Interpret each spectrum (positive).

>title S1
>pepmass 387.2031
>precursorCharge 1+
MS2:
175.148 : 100% <C13H19+>
119.086 : 58% <C9H11+>
133.101 : 53% <C10H13+>
135.117 : 31% <C10H15+>
193.159 : 27% <C13H21O+>
95.086 : 17% <C7H11+>
211.130 : 14%
105.070 : 14% <C8H9+>
141.018 : 14% <C6H5O4+>
81.070 : 11% <C6H9+>
211.167 : 10%
85.029 : 10% <C4H5O2+>
109.101 : 10% <C8H13+>
107.086 : 10% <C8H11+>
163.148 : 9% <C12H19+>
147.117 : 9% <C11H15+>
93.070 : 9% <C7H9+>
177.055 : 9% <C10H9O3+>
121.101 : 9% <C9H13+>
137.096 : 7% <C9H13O+>
176.152 : 6%
195.102 : 6% <C11H15O3+>
//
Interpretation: Likely formula C19H30O8 ([M+H]+, ion C19H31O8+). Confidence 0.80. RT = 132 s

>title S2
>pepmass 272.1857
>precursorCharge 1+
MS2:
85.029 : 100% <C4H5O2+>
272.186 : 56% <C14H26NO4+ precursor>
213.112 : 22% <C11H17O4+ (C3H9N lost)>
116.071 : 12% <C5H10NO2+>
83.086 : 9% <C6H11+>
60.081 : 9% <C3H10N+>
111.081 : 5% <C7H11O+>
128.107 : 3%
70.066 : 2%
144.102 : 2%
209.097 : 2%
129.091 : 2%
86.097 : 1%
255.102 : 1%
86.032 : 1%
231.054 : 1%
214.116 : 1%
117.075 : 1%
//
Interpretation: CAR 7:1, C14H25NO4, [M+H]+; acylcarnitine by its class-specific fragments. RT = 139 s

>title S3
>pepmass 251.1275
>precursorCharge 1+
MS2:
177.055 : 100% <C10H9O3+ (C4H10O lost)>
59.050 : 51% <C3H7O+>
187.112 : 28% <C13H15O+ (CH2O2 + H2O lost)>
233.117 : 26% <C14H17O3+ (H2O lost)>
215.107 : 19% <C14H15O2+ (2 H2O lost)>
251.128 : 17% <C14H19O4+ precursor>
205.122 : 16% <C13H17O2+ (CH2O2 lost)>
169.101 : 16% <C13H13+ (CH6O4 lost)>
145.101 : 15% <C11H13+>
91.054 : 15% <C7H7+>
133.101 : 14% <C10H13+>
105.070 : 14% <C8H9+>
107.086 : 14% <C8H11+>
131.086 : 12% <C10H11+>
123.081 : 11% <C8H11O+>
93.070 : 11% <C7H9+>
191.107 : 11% <C12H15O2+ (C2H4O2 lost)>
81.070 : 11% <C6H9+>
173.096 : 11% <C12H13O+ (C2H6O3 lost)>
107.049 : 9% <C7H7O+>
121.065 : 9% <C8H9O+>
79.054 : 9% <C6H7+>
//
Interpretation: Likely formula C14H18O4 ([M+H]+, ion C14H19O4+). Confidence 0.79. RT = 141 s

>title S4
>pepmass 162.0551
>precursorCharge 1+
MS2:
118.065 : 100% <C8H8N+ (CO2 lost)>
105.034 : 88% <C7H5O+ (C2H3NO lost)>
162.055 : 63% <C9H8NO2+ precursor>
144.045 : 15% <C9H6NO+ (H2O lost)>
131.049 : 11%
134.060 : 10% <C8H8NO+ (CO lost)>
91.054 : 7% <C7H7+ (C2HNO2 lost)>
119.086 : 7%
139.982 : 6%
116.050 : 5% <C8H6N+ (CH2O2 lost)>
103.054 : 5% <C8H7+ (CHNO2 lost)>
56.965 : 5%
119.069 : 5%
84.960 : 5%
105.070 : 4%
130.046 : 4%
117.070 : 3%
135.117 : 3%
106.037 : 3%
107.086 : 3%
135.080 : 3%
116.966 : 2%
//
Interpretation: The ion is C9H8NO2+. Confidence 0.99. RT = 132 s

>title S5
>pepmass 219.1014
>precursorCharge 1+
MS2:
219.102 : 100% <C13H15O3+ precursor>
189.091 : 98% <C12H13O2+ (CH2O lost)>
174.068 : 39% <C11H10O2+•>
201.090 : 35% <C13H13O2+ (H2O lost)>
144.045 : 32%
159.081 : 31% <C11H11O+ (C2H4O2 lost)>
131.086 : 30% <C10H11+ (C3H4O3 lost)>
83.049 : 28% <C5H7O+>
155.107 : 19%
145.076 : 16%
120.081 : 16%
95.086 : 15% <C7H11+>
137.096 : 15% <C9H13O+ (C4H2O2 lost)>
141.070 : 14% <C11H9+ (C2H6O3 lost)>
157.065 : 14% <C11H9O+ (C2H6O2 lost)>
160.076 : 13%
129.070 : 13% <C10H9+ (C3H6O3 lost)>
86.060 : 12%
84.045 : 12%
91.054 : 12% <C7H7+>
159.117 : 11%
186.068 : 11% <C12H10O2+•>
//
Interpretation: The ion is best explained as C13H15O3+. RT = 127 s

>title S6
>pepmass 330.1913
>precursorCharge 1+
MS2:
85.029 : 100% <C4H5O2+>
330.192 : 90% <C16H28NO6+ precursor>
151.076 : 69% <C9H11O2+>
225.112 : 41% <C12H17O4+>
123.081 : 36% <C8H11O+>
60.081 : 28% <C3H10N+>
109.101 : 19% <C8H13+>
95.086 : 14% <C7H11+>
271.117 : 13% <C13H19O6+ (C3H9N lost)>
72.081 : 9% <C4H10N+>
141.091 : 8% <C8H13O2+>
253.107 : 7% <C13H17O5+ (C3H11NO lost)>
105.070 : 7% <C8H9+>
144.102 : 7% <C7H14NO2+>
144.045 : 6% <C9H6NO+>
169.086 : 6% <C9H13O3+>
116.107 : 5% <C6H14NO+>
81.070 : 4% <C6H9+>
107.086 : 3%
154.032 : 3%
133.065 : 3%
69.070 : 3%
//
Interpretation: CAR 9:2;O2, C16H27NO6, [M+H]+; acylcarnitine by its class-specific fragments. RT = 129 s

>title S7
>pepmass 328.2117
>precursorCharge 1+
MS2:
85.029 : 100% <C4H5O2+>
328.212 : 86% <C17H30NO5+ precursor>
107.086 : 57% <C8H11+>
121.101 : 34% <C9H13+>
149.096 : 23% <C10H13O+>
60.081 : 20% <C3H10N+>
93.070 : 19% <C7H9+>
79.055 : 13% <C6H7+>
167.107 : 8% <C10H15O2+>
251.128 : 6% <C14H19O4+ (C3H11NO lost)>
144.102 : 5% <C7H14NO2+>
131.086 : 5% <C10H11+>
310.201 : 5% <C17H28NO4+ (H2O lost)>
105.070 : 5% <C8H9+>
70.066 : 4% <C4H8N+>
81.070 : 4% <C6H9+>
157.050 : 4%
152.071 : 3%
91.054 : 3%
125.096 : 3%
153.102 : 3%
269.139 : 3%
//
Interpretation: acylcarnitine; CAR 10:2;O; C17H29NO5; [M+H]+. RT = 134 s

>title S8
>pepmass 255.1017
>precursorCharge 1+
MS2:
209.096 : 100% <C15H13O+ (CH2O2 lost)>
105.034 : 66% <C7H5O+ benzoyl>
255.101 : 14% <C16H15O3+ precursor>
177.055 : 12% <C10H9O3+ (piece *C(=O)c1cccc(C(C)C(=O)O)c1)>
210.100 : 7%
194.072 : 5%
191.070 : 5%
95.049 : 3%
131.049 : 3% <C9H7O+>
95.086 : 2%
81.070 : 2%
237.185 : 2%
106.037 : 2%
121.101 : 2%
109.101 : 2%
107.086 : 2%
219.139 : 2%
143.107 : 2%
105.070 : 1%
219.174 : 1%
93.070 : 1%
123.081 : 1%
//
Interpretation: Ketoprofen, C16H14O3, [M+H]+, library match (level 2). SMILES CC(C(=O)O)c1cccc(C(=O)c2ccccc2)c1. Belongs to Benzenoids / Benzene and substituted derivatives. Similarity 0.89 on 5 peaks. RT = 141 s

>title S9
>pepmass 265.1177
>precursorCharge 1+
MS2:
130.050 : 100% <C5H8NO3+ (piece *C(CCC(N)=O)C(=O)O)>
84.045 : 20% <C4H6NO+>
91.054 : 17% <C7H7+ benzyl/tropylium>
136.076 : 15% <C8H10NO+ (piece *NC(=O)Cc1ccccc1)>
137.096 : 14%
129.066 : 12% <C5H9N2O2+>
147.076 : 11% <C5H11N2O3+ (piece *NC(CCC(N)=O)C(=O)O)>
95.086 : 7%
165.091 : 7%
83.061 : 5% <C4H7N2+>
119.086 : 4%
155.107 : 4%
247.100 : 3%
101.071 : 3% <C4H9N2O+>
183.102 : 3%
148.061 : 3%
102.055 : 3% <C4H8NO2+>
109.101 : 3%
201.114 : 3%
131.054 : 2%
248.091 : 2% <C13H14NO4+ (NH3 lost)>
93.070 : 2%
//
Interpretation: [M+H]+, C13H16N2O4, NC(=O)CCC(NC(=O)Cc1ccccc1)C(=O)O, Phenylacetylglutamine [level 2]. Belongs to Organic acids and derivatives > Carboxylic acids and derivatives. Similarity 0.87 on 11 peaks. RT = 131 s

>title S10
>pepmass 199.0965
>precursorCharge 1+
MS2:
135.081 : 100% <C9H11O+ (CH2O2 + H2O lost)>
93.070 : 69% <C7H9+>
163.076 : 67% <C10H11O2+ (2 H2O lost)>
117.070 : 32% <C9H9+ (CH6O4 lost)>
91.054 : 26% <C7H7+>
153.091 : 25% <C9H13O2+ (CH2O2 lost)>
107.086 : 25% <C8H11+ (C2H4O4 lost)>
181.122 : 22%
199.096 : 21% <C10H15O4+ precursor>
107.049 : 20% <C7H7O+ (C3H8O3 lost)>
125.096 : 19% <C8H13O+ (C2H2O3 lost)>
163.112 : 18%
121.101 : 17% <C9H13+ (CH2O4 lost)>
153.128 : 15%
152.107 : 15%
79.055 : 15% <C6H7+>
145.065 : 14% <C10H9O+ (3 H2O lost)>
145.101 : 14%
135.117 : 13%
85.029 : 12% <C4H5O2+>
121.065 : 12% <C8H9O+ (C2H6O3 lost)>
181.086 : 11% <C10H13O3+ (H2O lost)>
//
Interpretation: The ion is C10H15O4+. Confidence 1.00. RT = 140 s

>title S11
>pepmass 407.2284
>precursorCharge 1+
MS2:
177.164 : 100% <C13H21+>
195.174 : 53% <C13H23O+>
95.086 : 30% <C7H11+>
121.101 : 29% <C9H13+>
107.086 : 20% <C8H11+>
231.196 : 19% <C13H27O3+>
81.070 : 15% <C6H9+>
109.101 : 13% <C8H13+>
135.117 : 11% <C10H15+>
213.185 : 10% <C13H25O2+>
85.065 : 10% <C5H9O+>
141.018 : 9% <C6H5O4+>
93.070 : 7% <C7H9+>
83.086 : 6% <C6H11+>
123.117 : 6% <C9H15+>
183.175 : 6% <C12H23O+>
99.081 : 6% <C6H11O+>
137.132 : 6% <C10H17+>
178.167 : 5%
149.133 : 5% <C11H17+>
97.101 : 5% <C7H13+>
165.164 : 5% <C12H21+>
//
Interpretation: Likely formula C19H34O9 ([M+H]+, ion C19H35O9+). Confidence 0.97. RT = 142 s

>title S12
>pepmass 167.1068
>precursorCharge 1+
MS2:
107.086 : 100% <C8H11+ (C2H4O2 lost)>
149.096 : 51% <C10H13O+ (H2O lost)>
84.960 : 47%
121.101 : 41% <C9H13+ (CH2O2 lost)>
93.070 : 34% <C7H9+ (C3H6O2 lost)>
79.054 : 29% <C6H7+ (C4H8O2 lost)>
167.107 : 18% <C10H15O2+ precursor>
105.070 : 15% <C8H9+ (C2H6O2 lost)>
57.034 : 15% <C3H5O+>
102.970 : 12%
95.049 : 9% <C6H7O+ (C4H8O lost)>
131.086 : 9% <C10H11+ (2 H2O lost)>
67.055 : 8% <C5H7+>
123.081 : 7% <C8H11O+ (C2H4O lost)>
120.981 : 6%
97.065 : 5% <C6H9O+ (C4H6O lost)>
124.028 : 5%
81.070 : 5% <C6H9+ (C4H6O2 lost)>
109.065 : 5% <C7H9O+ (C3H6O lost)>
91.054 : 5% <C7H7+ (C3H8O2 lost)>
71.049 : 4% <C4H7O+ (C6H8O lost)>
108.089 : 4%
//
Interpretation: The ion is C10H15O2+. Confidence 1.00. RT = 126 s

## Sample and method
Species: Homo sapiens
Acquired on: Q Exactive
Extract: methanol
Method: C18 positive ESI, Q Exactive
Material: urine
Clinical group: healthy
Study: Amerindians UrbanizationGradient
